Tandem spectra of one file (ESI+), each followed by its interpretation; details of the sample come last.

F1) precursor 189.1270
{189.127, 100} (C13H17O+ precursor);{171.116, 14} (C13H15+ (loss of H2O));{162.135, 6};{161.131, 30} (C12H17+ (loss of CO));{160.124, 7};{156.093, 6};{147.115, 5};{145.101, 5} (C11H13+ (loss of C2H4O));{143.086, 7} (C11H11+ (loss of C2H6O));{133.100, 7}
Ion formula C13H17O+; adduct and structure open. Estimated probability 1.00. RT = 7.3 min

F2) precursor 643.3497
{333.171, 11};{255.220, 4};{254.216, 21};{253.213, 100} (C14H30NaO2+);{248.254, 2}
Ion formula C28H60NaO10S2+; adduct and structure open. Estimated probability 0.96. RT = 5.7 min.
Possible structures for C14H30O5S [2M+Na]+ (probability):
- C12-ae1s (tentative), CCCCCCCCCCCCOCCOS(=O)(=O)O (0.30)
- not listed (0.70)

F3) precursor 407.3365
{407.336, 100} (C22H47O6+ precursor);{257.247, 14};{240.151, 12};{239.148, 37} (C10H23O6+ (loss of C12H24));{221.134, 13};{178.114, 13};{177.112, 27};{151.096, 11} (C6H15O4+);{133.086, 71};{89.058, 49}
Tentative: Laureth-5 (C22H46O6, [M+H]+), CCCCCCCCCCCCOCCOCCOCCOCCOCCO, or a close isomer. Branching and double-bond position are not determined by this spectrum. RT = 6.2 min

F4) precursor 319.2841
{319.285, 29} (C18H39O4+ precursor);{317.289, 11};{256.234, 6};{213.222, 8} (C14H29O+ (loss of C4H10O3));{169.197, 10};{151.096, 100} (C6H15O4+ (loss of C12H24));{133.086, 33};{99.116, 12} (C7H15+);{89.059, 65};{85.100, 10} (C6H13+)
Ion formula C18H39O4+; adduct and structure open. Estimated probability 0.99. RT = 5.9 min

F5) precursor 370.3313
{370.332, 100} (C22H44NO3+ precursor);{325.324, 24};{324.325, 76} (C21H42NO+ (loss of CH2O2));{309.279, 38} (C20H37O2+ (loss of C2H7NO));{269.267, 24};{268.264, 44} (C17H34NO+ (loss of C5H10O2));{231.117, 27};{135.112, 23};{106.086, 91} (C4H12NO2+);{88.075, 64} (C4H10NO+)
Ion formula C22H44NO3+; adduct and structure open. Estimated probability 0.95. RT = 7.1 min

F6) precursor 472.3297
{470.435, 6};{392.373, 7};{377.349, 8};{376.350, 27};{375.394, 7};{375.346, 100} (C22H47O4+ (loss of H3NO3S));{226.218, 7} (C14H28NO+);{151.096, 25} (C6H15O4+);{133.086, 15} (C6H13O3+);{89.059, 7} (C4H9O2+)
Ion formula C22H50NO7S+; adduct and structure open. Another ion of the same compound would help confirm this. Estimated probability 0.94. RT = 7.8 min

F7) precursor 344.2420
{344.243, 99} (C18H34NO5+ precursor);{247.246, 21};{240.230, 46};{197.192, 41};{148.060, 100} (C5H10NO4+ (loss of C13H24O));{133.091, 21};{131.059, 20};{130.048, 83} (C5H8NO3+);{117.096, 22};{102.055, 62} (C4H8NO2+)
Ion C18H34NO5+, likely [M+H]+ of C18H33NO5; structure open. Estimated probability 0.94. RT = 5.7 min

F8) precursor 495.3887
{495.390, 100} (C26H55O8+ precursor);{363.316, 21};{327.197, 40};{257.249, 38} (C16H33O2+);{239.152, 21};{221.134, 24};{213.221, 22} (C14H29O+);{177.112, 52} (C8H17O4+);{133.085, 96} (C6H13O3+);{89.058, 27}
Ion C26H55O8+, likely [M+H]+ of C26H54O8; structure open. Class: Organooxygen compounds. Estimated probability 0.93. RT = 6.3 min.
Possible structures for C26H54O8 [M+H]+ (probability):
- Dodecylheptaglycol, CCCCCCCCCCCCOCCOCCOCCOCCOCCOCCOCCO (0.30)
- not listed (0.70)

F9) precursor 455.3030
{434.333, 4};{377.356, 8};{376.348, 23};{375.347, 100} (C22H47O4+ (loss of SO3));{155.175, 4};{151.096, 36} (C6H15O4+);{133.086, 21} (C6H13O3+);{107.071, 4} (C4H11O3+);{97.101, 6} (C7H13+);{89.060, 9} (C4H9O2+)
Ion C22H47O7S+, likely [M+H]+ of C22H46O7S; structure open. Estimated probability 0.95. RT = 7.8 min.
Possible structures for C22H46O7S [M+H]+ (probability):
- 2-[2-(2-hexadecoxyethoxy)ethoxy]ethyl hydrogen sulfate, CCCCCCCCCCCCCCCCOCCOCCOCCOS(=O)(=O)O (0.46)
- not listed (0.54)

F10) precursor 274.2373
{274.237, 100} (C15H32NO3+ precursor);{257.278, 8};{256.228, 13} (C15H30NO2+ (loss of H2O));{232.082, 7};{213.181, 19};{149.980, 8};{107.093, 9};{106.085, 94} (C4H12NO2+ (loss of C11H20O));{105.031, 8};{88.075, 16} (C4H10NO+ (loss of C11H22O2))
Ion C15H32NO3+, likely [M+H]+ of C15H31NO3; structure open. Estimated probability 0.94. RT = 5.0 min.
Possible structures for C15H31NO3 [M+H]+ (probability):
- N,N-bis(2-hydroxyethyl)undecanamide, CCCCCCCCCCC(=O)N(CCO)CCO (0.44)
- not listed (0.56)

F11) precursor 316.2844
{316.284, 100} (C18H38NO3+ precursor);{257.240, 2};{256.234, 7};{255.231, 28} (C16H31O2+ (loss of C2H7NO));{223.088, 2};{151.096, 6};{133.084, 8};{106.084, 17};{89.059, 5};{88.074, 20} (C4H10NO+)
Ion C18H38NO3+, likely [M+H]+ of C18H37NO3; structure open. Estimated probability 0.97. RT = 5.9 min.
Possible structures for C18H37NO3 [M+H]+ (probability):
- N,N-bis(2-hydroxyethyl)tetradecanamide, CCCCCCCCCCCCCC(=O)N(CCO)CCO (0.38)
- not listed (0.62)

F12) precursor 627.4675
{627.468, 100} (C32H67O11+ precursor);{459.277, 18} (C20H43O11+ (loss of C12H24));{301.272, 31} (C18H37O3+);{257.247, 56} (C16H33O2+);{213.221, 15} (C14H29O+);{177.111, 36} (C8H17O4+);{175.098, 15};{169.192, 18};{133.086, 77} (C6H13O3+);{89.059, 24} (C4H9O2+)
Ion C32H67O11+, likely [M+H]+ of C32H66O11; structure open. Estimated probability 0.93. RT = 6.8 min.
Possible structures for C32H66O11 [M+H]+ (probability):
- CCCCCCCCCCCCOCCOCCOCCOCCOCCOCCOCCOCCOCCOCCO (0.46)
- not listed (0.54)

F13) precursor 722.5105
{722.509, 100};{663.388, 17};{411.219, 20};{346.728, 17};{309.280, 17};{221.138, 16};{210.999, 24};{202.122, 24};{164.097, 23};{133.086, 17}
Not annotated. RT = 7.5 min

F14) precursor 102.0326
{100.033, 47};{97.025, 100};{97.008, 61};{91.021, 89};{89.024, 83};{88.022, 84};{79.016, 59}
Unknown. RT = 5.0 min

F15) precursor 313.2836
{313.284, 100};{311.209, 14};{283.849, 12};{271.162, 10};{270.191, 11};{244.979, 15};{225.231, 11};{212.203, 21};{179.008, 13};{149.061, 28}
Unassigned. RT = 4.9 min

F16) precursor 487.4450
{469.332, 11};{467.237, 7};{354.241, 7};{267.960, 7};{245.228, 29};{244.227, 100} (C14H30NO2+);{227.196, 14};{205.154, 15} (C9H21N2O3+);{183.093, 11};{123.115, 10} (C9H15+)
Ion formula C28H59N2O4+; adduct and structure open. Estimated probability 0.93. RT = 5.5 min

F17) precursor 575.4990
{352.213, 3};{311.130, 3};{290.256, 3};{289.255, 16};{288.292, 3};{288.253, 100} (C16H34NO3+);{270.237, 3};{227.201, 8} (C14H27O2+);{106.085, 26} (C4H12NO2+);{88.075, 3}
Ion formula C32H67N2O6+; adduct and structure open. Class: Fatty Acyls. Estimated probability 0.99. RT = 5.4 min

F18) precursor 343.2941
{343.293, 20} (C19H39N2O3+ precursor);{256.729, 2};{242.235, 3};{241.235, 12};{240.233, 100} (C15H30NO+ (loss of C4H9NO2));{240.127, 2};{240.069, 2};{183.172, 5};{166.158, 2};{123.116, 3}
Ion formula C19H39N2O3+; adduct and structure open. Class: Carboxylic acids and derivatives. Estimated probability 1.00. RT = 4.8 min

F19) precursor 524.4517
{524.450, 50} (C28H62NO7+ precursor);{508.427, 30};{507.426, 100} (C28H59O7+ (loss of NH3));{358.336, 5};{357.336, 7};{313.307, 6};{283.174, 11} (C12H27O7+);{177.110, 16};{133.084, 24};{89.059, 13}
Ion C28H62NO7+, likely [M+NH4]+ of C28H58O7; structure open. Estimated probability 0.95. RT = 8.3 min.
Possible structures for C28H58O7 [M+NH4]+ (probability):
- CCCCCCCCCCCCCCCCOCCOCCOCCOCCOCCOCCO (0.52)
- not listed (0.48)

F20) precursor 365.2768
{365.277, 100} (C19H38N2NaO3+ precursor);{321.290, 4} (C18H38N2NaO+ (loss of CO2));{307.272, 27};{262.213, 12} (C15H29NNaO+ (loss of C4H9NO2));{241.231, 6};{240.234, 13} (C15H30NO+ (loss of C4H8NNaO2));{136.078, 3};{126.052, 8} (C4H9NNaO2+);{118.092, 3};{109.075, 2}
[M+Na]+ of C19H38N2O3: Lauramidopropyl betaine, CCCCCCCCCCCC(=O)NCCC[N+](C)(C)CC(=O)[O-], or an isomer much like it. Estimated probability 0.91. RT = 4.8 min.
Possible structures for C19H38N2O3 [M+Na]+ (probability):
- Lauramidopropyl betaine, CCCCCCCCCCCC(=O)NCCC[N+](C)(C)CC(=O)[O-] (0.91)
- not listed (0.09)

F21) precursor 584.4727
{584.473, 100} (C30H66NO9+ precursor);{568.449, 15};{567.444, 52} (C30H63O9+ (loss of NH3));{371.227, 10} (C16H35O9+);{285.282, 8};{221.137, 10} (C10H21O5+);{177.112, 9} (C8H17O4+);{134.090, 8};{133.086, 21} (C6H13O3+);{89.060, 6} (C4H9O2+)
Ion C30H66NO9+, likely [M+NH4]+ of C30H62O9; structure open. Class: Organooxygen compounds. Estimated probability 0.91. RT = 7.5 min.
Possible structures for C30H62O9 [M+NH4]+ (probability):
- CCCCCCCCCCCCCCOCCOCCOCCOCCOCCOCCOCCOCCO (0.51)
- not listed (0.49)

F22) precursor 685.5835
{685.585, 23} (C38H77N4O6+ precursor);{397.301, 4};{344.299, 7};{343.294, 34} (C19H39N2O3+);{276.158, 2};{241.234, 23};{240.231, 100} (C15H30NO+);{177.113, 3};{133.083, 7};{89.058, 3}
Ion formula C38H77N4O6+; adduct and structure open. Estimated probability 0.97. RT = 4.8 min.
Possible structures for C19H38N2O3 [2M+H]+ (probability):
- Lauramidopropyl betaine, CCCCCCCCCCCC(=O)NCCC[N+](C)(C)CC(=O)[O-] (0.30)
- not listed (0.70)

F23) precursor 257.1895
{257.190, 100} (C18H25O+ precursor);{242.163, 3};{240.182, 2};{239.180, 8} (C18H23+ (loss of H2O));{228.145, 4};{227.143, 16} (C16H19O+ (loss of C2H6));{224.154, 5};{209.130, 3};{187.111, 8} (C13H15O+ (loss of C5H10));{169.101, 5} (C13H13+ (loss of C5H12O))
Ion C18H25O+, likely [M+H]+ of C18H24O; structure open. Estimated probability 0.91. RT = 6.1 min.
Possible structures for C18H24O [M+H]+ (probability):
- 4,6,6,7,8,8-hexamethyl-2,7-dihydro-1H-as-indacen-3-one, Cc1cc2c(c3c1C(=O)CC3)C(C)(C)C(C)C2(C)C (0.11)
- CC1Cc2cc3c(cc2C1=O)C(C)(C)CCC3(C)C (0.05)
- not listed (0.84)

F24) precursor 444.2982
{383.241, 3};{364.342, 19};{348.319, 20};{347.316, 100} (C20H43O4+ (loss of H3NO3S));{152.097, 4};{151.095, 34} (C6H15O4+);{141.160, 3};{133.084, 15} (C6H13O3+);{127.145, 3};{89.059, 8} (C4H9O2+)
Ion C20H46NO7S+, likely [M+NH4]+ of C20H42O7S; structure open. Class: Organic sulfuric acids and derivatives. Estimated probability 0.96. RT = 6.8 min.
Possible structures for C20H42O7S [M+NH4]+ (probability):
- 2-[2-(2-tetradecoxyethoxy)ethoxy]ethyl hydrogen sulfate, CCCCCCCCCCCCCCOCCOCCOCCOS(=O)(=O)O (0.50)
- not listed (0.50)

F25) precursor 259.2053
{259.204, 2} (C18H27O+ precursor);{190.131, 13};{189.127, 100} (C13H17O+ (loss of C5H10));{171.117, 7} (C13H15+ (loss of C5H12O));{161.130, 11};{160.124, 4};{156.093, 2};{147.118, 5} (C11H15+ (loss of C7H12O))
Ion formula C18H27O+; adduct and structure open. Estimated probability 1.00. RT = 7.2 min

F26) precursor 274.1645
{274.165, 41} (C13H24NO5+ precursor);{256.156, 6} (C13H22NO4+ (loss of H2O));{149.065, 4};{148.060, 100} (C5H10NO4+ from *NC(CCC(=O)O)C(=O)O);{131.052, 4};{130.049, 91} (C5H8NO3+ (loss of C8H16O2));{127.111, 13} (C8H15O+ from *C(=O)CCCCCCC);{109.101, 3} (C8H13+ (loss of C5H11NO5));{102.054, 18} (C4H8NO2+ (loss of C9H16O3));{84.044, 5} (C4H6NO+ (loss of C9H18O4))
[M+H]+ of Glu-C8:0 (C13H23NO5); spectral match. CCCCCCCC(=O)NC(CCC(=O)O)C(=O)O. RT = 3.9 min

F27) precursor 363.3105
{363.310, 100} (C20H43O5+ precursor);{257.248, 10} (C16H33O2+ (loss of C4H10O3));{196.127, 8};{195.122, 59} (C8H19O5+ (loss of C12H24));{177.113, 16};{134.087, 7};{133.085, 46};{107.068, 9};{89.059, 46};{85.101, 8}
[M+H]+ of C20H42O5. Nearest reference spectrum 3,6,9,12-Tetraoxatetracosan-1-ol, C(COCCOCCCCCCCCCCCC)OCCOCCO; the fit is partial, so an isomer is as likely. Branching and double-bond position are not determined by this spectrum. RT = 6.0 min

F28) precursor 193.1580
{193.158, 100} (C13H21O+ precursor);{176.150, 12};{175.148, 55} (C13H19+ (loss of H2O));{165.163, 21} (C12H21+ (loss of CO));{133.101, 10} (C10H13+ (loss of C3H8O));{119.082, 18};{111.079, 11} (C7H11O+ (loss of C6H10));{109.100, 15} (C8H13+ (loss of C5H8O));{105.069, 24} (C8H9+ (loss of C5H12O));{93.070, 10} (C7H9+ (loss of C6H12O))
Ion formula C13H21O+; adduct and structure open. Estimated probability 0.99. RT = 4.4 min

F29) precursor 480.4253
{480.424, 8} (C26H58NO6+ precursor);{465.408, 5};{464.403, 29};{463.400, 100} (C26H55O6+ (loss of NH3));{313.309, 4};{239.148, 7} (C10H23O6+);{177.112, 8};{133.085, 20};{127.148, 3};{89.058, 8}
Ion C26H58NO6+, likely [M+NH4]+ of C26H54O6; structure open. Estimated probability 0.96. RT = 8.3 min.
Possible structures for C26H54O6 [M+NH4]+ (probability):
- 2-[2-[2-[2-(2-hexadecoxyethoxy)ethoxy]ethoxy]ethoxy]ethanol, CCCCCCCCCCCCCCCCOCCOCCOCCOCCOCCO (0.46)
- not listed (0.54)

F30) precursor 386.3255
{386.326, 12} (C22H44NO4+ precursor);{270.243, 6} (C16H32NO2+ (loss of C6H12O2));{260.222, 9} (C14H30NO3+ (loss of C8H14O));{243.214, 10};{242.211, 80} (C14H28NO2+ (loss of C8H16O2));{232.190, 10} (C12H26NO3+ (loss of C10H18O));{215.183, 14};{214.180, 100} (C12H24NO2+ (loss of C10H20O2));{199.168, 5} (C12H23O2+ (loss of C10H21NO2));{171.137, 7} (C10H19O2+)
Ion formula probably C22H44NO4+. Estimated probability 0.68. RT = 7.3 min

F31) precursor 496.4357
{496.437, 20} (C30H58NO4+ precursor);{371.338, 6};{370.333, 9} (C22H44NO3+ (loss of C8H14O));{353.323, 25};{352.322, 86} (C22H42NO2+ (loss of C8H16O2));{309.277, 9} (C20H37O2+ (loss of C10H21NO2));{232.188, 6};{215.184, 19};{214.180, 100} (C12H24NO2+);{171.139, 9} (C10H19O2+)
Ion formula probably C30H58NO4+. Estimated probability 0.61. RT = 9.1 min

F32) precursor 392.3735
{376.351, 22};{375.347, 100} (C22H47O4+ (loss of NH3));{353.303, 9};{313.311, 8} (C20H41O2+ (loss of C2H9NO2));{183.214, 8};{152.099, 13};{151.095, 53} (C6H15O4+);{133.084, 20};{107.071, 6} (C4H11O3+);{89.059, 23}
Ion C22H50NO4+, likely [M+NH4]+ of C22H46O4; structure open. Estimated probability 0.93. RT = 8.4 min.
Possible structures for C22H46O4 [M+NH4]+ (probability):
- 2-[2-(2-hexadecoxyethoxy)ethoxy]ethanol, CCCCCCCCCCCCCCCCOCCOCCOCCO (0.29)
- 2-[2-[2-(2-hexyldecoxy)ethoxy]ethoxy]ethanol, CCCCCCCCC(CCCCCC)COCCOCCOCCO (0.12)
- not listed (0.59)

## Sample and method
Study organism: Homo sapiens
MS platform: maXis
Sample metadata: method: UPLC-Q-TOF maXis positive mode; material: personal beauty product
Project: Personal Beauty products used during T0 and T7-T9
